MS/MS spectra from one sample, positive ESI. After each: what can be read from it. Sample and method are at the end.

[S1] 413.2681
255.2106|100.0 [C19H27+ (C7H10O4 lost)],
413.2686|40.9 [precursor],
161.1328|32.4 [C12H17+],
81.0704|29.7 [C6H9+],
173.1330|15.4 [C13H17+],
147.1169|12.0 [C11H15+],
141.0547|11.8 [C7H9O3+],
145.1016|10.5 [C11H13+],
395.2560|10.4,
256.2156|10.3,
107.0858|10.0 [C8H11+],
135.1175|9.9 [C10H15+],
175.1478|9.8 [C13H19+],
133.1012|9.0 [C10H13+],
159.1170|8.8 [C12H15+],
119.0856|8.5 [C9H11+],
111.0074|7.4 [C5H3O3+],
105.0700|7.4 [C8H9+]
Interpretation: The ion is C26H37O4+. Class: Steroids and steroid derivatives. Elutes at 4.9 min.

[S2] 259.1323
199.1478|100.0,
119.0854|48.7 [C9H11+ (C7H8O3 lost)],
157.1012|42.9 [C12H13+ (C4H6O3 lost)],
259.1337|35.8 [precursor],
171.1173|33.9 [C13H15+ (C3H4O3 lost)],
145.1012|30.7 [C11H13+ (C5H6O3 lost)],
197.1320|27.8 [C15H17+ (CH2O3 lost)],
225.1327|24.2,
107.0854|21.1 [C8H11+ (C8H8O3 lost)],
241.1590|12.8,
121.1012|11.4 [C9H13+ (C7H6O3 lost)],
165.0905|11.3 [C10H13O2+ (C6H6O lost)],
215.1073|10.9 [C14H15O2+ (C2H4O lost)],
147.1167|10.3 [C11H15+ (C5H4O3 lost)],
231.1370|9.9 [C15H19O2+ (CO lost)],
217.1231|9.5 [C14H17O2+ (C2H2O lost)],
161.1324|9.2 [C12H17+ (C4H2O3 lost)],
203.1063|8.8 [C13H15O2+ (C3H4O lost)]
Interpretation: Tentative composition C16H19O3+. Elutes at 5.1 min.

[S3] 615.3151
202.0838|100.0 [C10H13NNaO2+],
315.1670|81.3,
148.0731|31.1 [C7H11NNaO+],
327.1670|25.7,
311.1362|10.0 [C16H20N2NaO3+],
203.0877|9.0,
316.1700|3.6,
184.0726|3.2,
522.1179|2.9,
315.2043|2.7,
53.0339|2.4,
243.7711|2.4
Interpretation: Ion C33H44N4NaO6+, likely [M+Na]+ of C33H44N4O6; structure open. Elutes at 6.6 min.
Ranked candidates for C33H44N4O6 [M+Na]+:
C=CC1=C(C)C(Cc2[nH]c(CC3=C(CCC(=O)O)C(C)C(=CC4NC(=O)C(C)C4CC)N3)c(CCC(=O)O)c2C)NC1=O: 0.14
other: 0.86

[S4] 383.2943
383.2943|100.0 [precursor],
187.1482|22.2 [C14H19+ (C12H20O2 lost)],
95.0856|17.6 [C7H11+],
133.1015|17.2 [C10H13+],
145.1011|16.2 [C11H13+],
287.2006|10.5 [C19H27O2+ (C7H12 lost)],
299.2021|9.9,
199.1476|9.4 [C15H19+ (C11H20O2 lost)],
147.1171|9.3 [C11H15+],
97.1013|8.4 [C7H13+],
149.1331|8.2 [C11H17+],
201.1633|8.0 [C15H21+ (C11H18O2 lost)],
161.1324|7.8 [C12H17+],
81.0701|7.6 [C6H9+],
189.1638|7.5 [C14H21+ (C12H18O2 lost)],
135.1172|7.5 [C10H15+],
175.1494|7.3,
55.0549|7.3 [C4H7+]
Interpretation: The ion is C26H39O2+. Elutes at 6.7 min.

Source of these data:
Sample origin: Rattus
MS platform: Q Exactive
Preparation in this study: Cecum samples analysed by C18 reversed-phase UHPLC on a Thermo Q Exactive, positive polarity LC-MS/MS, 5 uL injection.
Material: cecum
Method: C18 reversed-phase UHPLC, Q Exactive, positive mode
Project: SEED - Rat Cecum
Accession: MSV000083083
